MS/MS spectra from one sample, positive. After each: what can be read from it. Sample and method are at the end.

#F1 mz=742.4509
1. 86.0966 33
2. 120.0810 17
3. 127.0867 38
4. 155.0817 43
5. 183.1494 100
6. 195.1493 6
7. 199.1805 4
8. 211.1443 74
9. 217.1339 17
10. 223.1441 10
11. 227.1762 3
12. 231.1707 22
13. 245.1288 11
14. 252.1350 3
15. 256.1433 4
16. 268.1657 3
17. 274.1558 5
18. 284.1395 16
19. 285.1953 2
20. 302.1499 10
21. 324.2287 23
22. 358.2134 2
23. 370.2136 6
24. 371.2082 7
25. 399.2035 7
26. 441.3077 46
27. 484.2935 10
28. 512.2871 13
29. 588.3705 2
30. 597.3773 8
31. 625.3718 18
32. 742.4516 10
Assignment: Likely formula C38H59N7O8 ([M+H]+, ion C38H60N7O8+). Estimated probability 0.96. Eluted at 2.9 min.
Structure candidates for C38H59N7O8 [M+H]+, most likely first: CCC(C)C(NC(=O)C(NC(=O)C1CCCN1C(=O)C(Cc1ccccc1)NC(=O)C1CCCN1C(=O)CN)C(C)CC)C(=O)NC(C(=O)O)C(C)C, p=0.48 | CCC(C)C(NC(=O)C1CCCN1C(=O)C(Cc1ccccc1)NC(=O)C1CCCN1C(=O)CN)C(=O)NC(CC(C)C)C(=O)NC(C(=O)O)C(C)C, p=0.12 | other, p=0.40

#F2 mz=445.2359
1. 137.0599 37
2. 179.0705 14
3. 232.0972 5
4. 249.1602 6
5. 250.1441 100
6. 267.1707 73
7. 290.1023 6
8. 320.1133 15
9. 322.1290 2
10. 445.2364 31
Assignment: Likely formula C24H32N2O6 ([M+H]+, ion C24H33N2O6+). Estimated probability 0.99. Eluted at 2.7 min.
Structure candidates for C24H32N2O6 [M+H]+, most likely first: JBIR-94, COc1cc(CCC(=O)NCCCCNC(=O)CCc2ccc(O)c(OC)c2)ccc1O, p=0.50 | COc1ccc(CCC(=O)NCCCCNC(=O)CCc2ccc(OC)c(O)c2)cc1O (in silico), p=0.05 | other, p=0.45

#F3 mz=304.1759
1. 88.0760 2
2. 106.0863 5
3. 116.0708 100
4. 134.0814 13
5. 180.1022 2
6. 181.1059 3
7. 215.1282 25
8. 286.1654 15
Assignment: Peaks explained: 286.1654 C14H24NO5+, 215.1282 C11H19O4+, 116.0708 C5H10NO2+. Likely formula C14H25NO6 ([M+H]+, ion C14H26NO6+). Estimated probability 0.82. Eluted at 2.6 min.

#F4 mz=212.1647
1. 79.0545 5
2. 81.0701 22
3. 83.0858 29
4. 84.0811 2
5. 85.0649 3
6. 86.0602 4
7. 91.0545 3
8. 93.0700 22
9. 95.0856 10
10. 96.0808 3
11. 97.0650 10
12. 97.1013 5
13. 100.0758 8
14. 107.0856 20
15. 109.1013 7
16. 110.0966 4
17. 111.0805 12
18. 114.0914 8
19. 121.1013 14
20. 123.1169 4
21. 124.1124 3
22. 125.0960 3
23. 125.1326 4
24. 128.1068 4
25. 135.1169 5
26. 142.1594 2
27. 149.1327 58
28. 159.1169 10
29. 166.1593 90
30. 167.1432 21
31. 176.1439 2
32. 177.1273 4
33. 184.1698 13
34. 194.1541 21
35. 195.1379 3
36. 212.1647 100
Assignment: Main product ions: 166.1593 C11H20N+, 149.1327 C11H17+. Composition C12H22NO2+; not identified further. Estimated probability 1.00. Eluted at 3.2 min.

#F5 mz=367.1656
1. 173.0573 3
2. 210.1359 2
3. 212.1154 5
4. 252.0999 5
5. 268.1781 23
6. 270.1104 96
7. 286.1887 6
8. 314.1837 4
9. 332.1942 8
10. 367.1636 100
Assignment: Likely formula C19H24N2O4 ([M+Na]+, ion C19H24N2NaO4+). Estimated probability 0.97. Eluted at 3.0 min.
Structure candidates for C19H24N2O4 [M+Na]+, most likely first: O=C(O)C1CCCN1C(=O)C1CCCN1C(=O)CCc1ccccc1 (in silico), p=0.21 | other, p=0.79

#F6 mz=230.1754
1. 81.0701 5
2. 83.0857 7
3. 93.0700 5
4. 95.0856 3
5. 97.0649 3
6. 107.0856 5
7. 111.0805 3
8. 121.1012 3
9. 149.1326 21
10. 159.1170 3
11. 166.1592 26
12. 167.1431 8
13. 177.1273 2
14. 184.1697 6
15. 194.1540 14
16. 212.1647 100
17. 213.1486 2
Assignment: Fragments: 212.1647 C12H22NO2+, 166.1592 C11H20N+. Likely formula C12H23NO3 ([M+H]+, ion C12H24NO3+). Likely class: Fatty Acyls. Estimated probability 0.98. Eluted at 3.2 min.
Structure candidates for C12H23NO3 [M+H]+, most likely first: 12-amino-12-oxododecanoic acid, NC(=O)CCCCCCCCCCC(=O)O (in silico), p=0.21 | other, p=0.79

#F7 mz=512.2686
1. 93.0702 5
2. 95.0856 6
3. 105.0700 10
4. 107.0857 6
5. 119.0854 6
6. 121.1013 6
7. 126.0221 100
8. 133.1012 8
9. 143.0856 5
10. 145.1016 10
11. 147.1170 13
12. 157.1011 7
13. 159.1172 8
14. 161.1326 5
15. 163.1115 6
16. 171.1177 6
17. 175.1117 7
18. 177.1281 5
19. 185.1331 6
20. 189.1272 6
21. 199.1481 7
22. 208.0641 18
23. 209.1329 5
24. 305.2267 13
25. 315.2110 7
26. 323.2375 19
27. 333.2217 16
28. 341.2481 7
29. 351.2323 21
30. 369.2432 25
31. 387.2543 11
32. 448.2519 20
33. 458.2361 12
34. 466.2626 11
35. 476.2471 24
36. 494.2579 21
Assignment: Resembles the [M+H-2H2O]+ spectrum of taurohyocholic acid (CC(CCC(=O)NCCS(=O)(=O)O)C1CCC2C3C(O)C(O)C4CC(O)CCC4(C)C3CCC12C, m/z 480.2778); the precursor differs by +O2. Ion formula C26H42NO7S+. Treat the relationship as a lead only. Eluted at 3.1 min.

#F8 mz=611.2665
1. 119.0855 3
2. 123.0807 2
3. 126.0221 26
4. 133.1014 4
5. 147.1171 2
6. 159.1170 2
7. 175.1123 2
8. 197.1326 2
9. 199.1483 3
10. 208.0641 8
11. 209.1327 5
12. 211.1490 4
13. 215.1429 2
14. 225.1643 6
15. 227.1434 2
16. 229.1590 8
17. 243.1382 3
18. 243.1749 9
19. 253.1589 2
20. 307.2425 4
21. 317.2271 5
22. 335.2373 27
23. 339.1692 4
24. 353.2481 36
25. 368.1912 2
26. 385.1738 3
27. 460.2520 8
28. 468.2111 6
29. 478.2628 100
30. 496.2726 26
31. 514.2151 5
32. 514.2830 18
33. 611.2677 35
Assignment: Assigned ions: 514.2830 C26H44NO7S+, 478.2628 C22H40NO10+, 243.1749 C17H23O+, 126.0221 C2H8NO3S+. Likely formula C26H43NO10S2 ([M+NH4]+, ion C26H47N2O10S2+). Estimated probability 0.92. Eluted at 2.5 min.
Structure candidates for C26H43NO10S2 [M+NH4]+, most likely first: Taurocholenate sulfate, CC(C=CC(=O)NCCS(=O)(=O)O)C1CCC2C3C(O)CC4CC(OS(=O)(=O)O)CCC4(C)C3CC(O)C12C, p=0.10 | CC(CCC(=O)NCCS(=O)(=O)O)C1CCC2C3C(OS(=O)(=O)O)CC4CC(=O)CCC4(C)C3CC(O)C12C (in silico), p=0.07 | CC(CCC(=O)NCCS(=O)(=O)O)C1CCC2C3C(O)CC4CC(=O)CCC4(C)C3CC(OS(=O)(=O)O)C12C (in silico), p=0.04 | other, p=0.79

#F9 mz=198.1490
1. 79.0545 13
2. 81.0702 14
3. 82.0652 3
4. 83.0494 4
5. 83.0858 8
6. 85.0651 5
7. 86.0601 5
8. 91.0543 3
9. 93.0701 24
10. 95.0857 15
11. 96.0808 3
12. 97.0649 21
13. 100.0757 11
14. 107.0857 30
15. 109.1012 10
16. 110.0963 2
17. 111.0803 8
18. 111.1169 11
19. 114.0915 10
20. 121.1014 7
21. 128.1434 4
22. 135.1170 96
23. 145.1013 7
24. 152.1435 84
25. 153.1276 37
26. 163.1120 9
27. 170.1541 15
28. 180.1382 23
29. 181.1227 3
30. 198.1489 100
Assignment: Composition C11H20NO2+; not identified further. Estimated probability 1.00. Eluted at 2.8 min.

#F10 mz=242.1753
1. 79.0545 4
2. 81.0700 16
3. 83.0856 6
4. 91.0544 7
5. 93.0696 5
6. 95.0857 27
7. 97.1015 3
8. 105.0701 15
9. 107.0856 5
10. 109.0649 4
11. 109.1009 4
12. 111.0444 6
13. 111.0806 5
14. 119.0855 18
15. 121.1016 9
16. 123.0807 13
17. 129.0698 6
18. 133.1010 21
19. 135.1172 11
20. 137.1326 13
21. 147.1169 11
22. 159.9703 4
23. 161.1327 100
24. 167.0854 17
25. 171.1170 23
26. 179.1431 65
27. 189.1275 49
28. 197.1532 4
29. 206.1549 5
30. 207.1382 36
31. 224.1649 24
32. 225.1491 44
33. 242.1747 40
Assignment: Composition C13H24NO3+; not identified further. Estimated probability 0.99. Eluted at 3.2 min.

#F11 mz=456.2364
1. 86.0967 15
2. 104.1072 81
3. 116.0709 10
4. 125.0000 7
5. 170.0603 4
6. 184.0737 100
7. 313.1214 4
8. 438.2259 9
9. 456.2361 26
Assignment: Likely formula C19H38NO9P ([M+H]+, ion C19H39NO9P+). Likely class: Glycerophospholipids. Estimated probability 0.90. Eluted at 2.5 min.
Structure candidates for C19H38NO9P [M+H]+, most likely first: CCOC(=O)CCCCCCCC(=O)OCC(O)COP(=O)([O-])OCC[N+](C)(C)C (in silico), p=0.13 | other, p=0.87

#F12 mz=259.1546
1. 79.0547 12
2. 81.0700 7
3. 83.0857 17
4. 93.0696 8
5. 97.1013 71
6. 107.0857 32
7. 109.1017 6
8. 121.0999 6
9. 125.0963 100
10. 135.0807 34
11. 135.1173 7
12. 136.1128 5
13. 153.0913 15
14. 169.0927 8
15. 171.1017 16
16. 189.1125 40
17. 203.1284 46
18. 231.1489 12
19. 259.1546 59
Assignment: Peaks explained: 125.0963 C8H13O+, 97.1013 C7H13+. Composition C13H23O5+; not identified further. Estimated probability 1.00. Eluted at 3.1 min.

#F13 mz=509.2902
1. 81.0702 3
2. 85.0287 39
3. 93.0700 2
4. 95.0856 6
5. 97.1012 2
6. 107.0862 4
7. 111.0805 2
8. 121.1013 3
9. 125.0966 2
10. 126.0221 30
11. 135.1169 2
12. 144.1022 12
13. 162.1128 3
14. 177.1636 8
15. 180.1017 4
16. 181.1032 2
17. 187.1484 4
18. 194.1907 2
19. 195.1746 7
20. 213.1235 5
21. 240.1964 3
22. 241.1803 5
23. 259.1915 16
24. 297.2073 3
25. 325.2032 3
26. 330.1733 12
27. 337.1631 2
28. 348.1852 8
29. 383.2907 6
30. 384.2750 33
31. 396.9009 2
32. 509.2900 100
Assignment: Likely formula C23H44N2O8S ([M+H]+, ion C23H45N2O8S+). Estimated probability 0.97. Eluted at 2.9 min.
Structure candidates for C23H44N2O8S [M+H]+, most likely first: C[N+](C)(C)CC(CC(=O)[O-])OC(=O)CCCCCCCCCCCCC(=O)NCCS(=O)(=O)O (in silico), p=0.22 | other, p=0.78

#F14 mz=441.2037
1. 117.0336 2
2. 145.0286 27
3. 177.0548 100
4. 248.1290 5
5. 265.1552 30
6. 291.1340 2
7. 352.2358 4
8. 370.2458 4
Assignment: Level 3: C24H28N2O6 | [M+H]+ | Diferuloyl putrescine or isomer | C(CCNC(=O)C=Cc1ccc(O)c(OC)c1)CNC(=O)C=Cc1ccc(O)c(OC)c1. Eluted at 3.0 min.

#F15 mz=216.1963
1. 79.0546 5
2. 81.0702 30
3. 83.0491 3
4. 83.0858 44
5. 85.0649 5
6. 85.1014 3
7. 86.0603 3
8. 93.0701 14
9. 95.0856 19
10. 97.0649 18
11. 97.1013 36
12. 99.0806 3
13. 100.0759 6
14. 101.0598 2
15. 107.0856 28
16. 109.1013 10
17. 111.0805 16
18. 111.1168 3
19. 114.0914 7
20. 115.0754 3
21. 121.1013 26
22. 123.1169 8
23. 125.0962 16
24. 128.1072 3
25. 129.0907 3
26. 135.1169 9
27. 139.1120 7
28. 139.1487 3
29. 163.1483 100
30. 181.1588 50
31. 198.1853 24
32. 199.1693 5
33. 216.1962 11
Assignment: Composition C12H26NO2+; not identified further. Estimated probability 1.00. Eluted at 3.3 min.

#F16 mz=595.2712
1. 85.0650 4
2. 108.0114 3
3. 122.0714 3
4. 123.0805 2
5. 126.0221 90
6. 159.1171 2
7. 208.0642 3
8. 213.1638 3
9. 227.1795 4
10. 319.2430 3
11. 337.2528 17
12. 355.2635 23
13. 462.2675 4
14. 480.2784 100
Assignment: Likely formula C26H43NO9S2 ([M+NH4]+, ion C26H47N2O9S2+). Estimated probability 0.94. Eluted at 3.0 min.
Structure candidates for C26H43NO9S2 [M+NH4]+, most likely first: CC(CCC(=O)NCCS(=O)(=O)O)C1CCC2C3C(OS(=O)(=O)O)CC4CC(=O)CCC4(C)C3CCC12C (in silico), p=0.19 | other, p=0.81

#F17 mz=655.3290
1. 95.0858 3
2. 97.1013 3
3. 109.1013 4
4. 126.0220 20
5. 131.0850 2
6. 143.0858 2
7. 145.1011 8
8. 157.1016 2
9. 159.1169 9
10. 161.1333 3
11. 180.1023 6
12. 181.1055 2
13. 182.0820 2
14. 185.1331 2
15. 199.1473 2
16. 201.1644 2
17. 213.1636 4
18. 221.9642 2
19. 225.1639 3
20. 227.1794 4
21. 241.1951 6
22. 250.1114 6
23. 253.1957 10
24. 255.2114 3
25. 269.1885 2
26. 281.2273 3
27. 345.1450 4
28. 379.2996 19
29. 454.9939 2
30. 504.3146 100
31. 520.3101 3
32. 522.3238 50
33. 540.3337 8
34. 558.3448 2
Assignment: Assigned ions: 504.3146 C25H46NO9+, 253.1957 C19H25+, 250.1114 C10H20NO4S+, 159.1169 C12H15+, 145.1011 C11H13+, 126.0220 C2H8NO3S+. Likely formula C29H51NO10S2 ([M+NH4]+, ion C29H55N2O10S2+). Likely class: Steroids and steroid derivatives. Estimated probability 0.93. Eluted at 3.3 min.
Structure candidates for C29H51NO10S2 [M+NH4]+, most likely first: CC(CCCC(C)C1CCC2C3C(O)CC4CC(OS(=O)(=O)O)CCC4(C)C3CC(O)C12C)C(=O)NCCS(=O)(=O)O (in silico), p=0.12 | CC(CCCC(C)C1CCC2C3C(OS(=O)(=O)O)CC4CC(O)CCC4(C)C3CC(O)C12C)C(=O)NCCS(=O)(=O)O (in silico), p=0.05 | other, p=0.83

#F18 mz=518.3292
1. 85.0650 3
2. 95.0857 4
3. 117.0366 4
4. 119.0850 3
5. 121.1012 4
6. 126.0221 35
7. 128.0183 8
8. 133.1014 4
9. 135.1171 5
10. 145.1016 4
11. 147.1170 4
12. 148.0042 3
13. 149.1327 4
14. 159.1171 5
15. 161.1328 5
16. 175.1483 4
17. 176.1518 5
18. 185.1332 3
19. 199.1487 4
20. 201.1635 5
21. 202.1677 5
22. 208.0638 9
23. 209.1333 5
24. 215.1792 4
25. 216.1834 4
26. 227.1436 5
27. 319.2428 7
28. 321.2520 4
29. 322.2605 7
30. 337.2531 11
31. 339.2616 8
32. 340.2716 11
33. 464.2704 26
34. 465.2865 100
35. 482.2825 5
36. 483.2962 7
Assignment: Fragments: 322.2605 C16H36NO5+, 208.0638 C7H14NO4S+, 201.1635 C15H21+, 161.1328 C12H17+, 159.1171 C12H15+, 126.0221 C2H8NO3S+. Level 3: related to the [M+NH4]+ ion of Taurochenodeoxycholic acid, CC(CCC(=O)NCCS(=O)(=O)O)C1CCC2C3C(O)CC4CC(O)CCC4(C)C3CCC12C, with +N -CH (+0.9952 Da). So [M+NH4]+ of C25H44N2O6S. The scaffold is a hypothesis. Eluted at 3.4 min.

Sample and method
Source: Mus musculus
Acquired on: Q Exactive
Material: feces
Dataset: IHCair BSH mouse fecal QE
Accession: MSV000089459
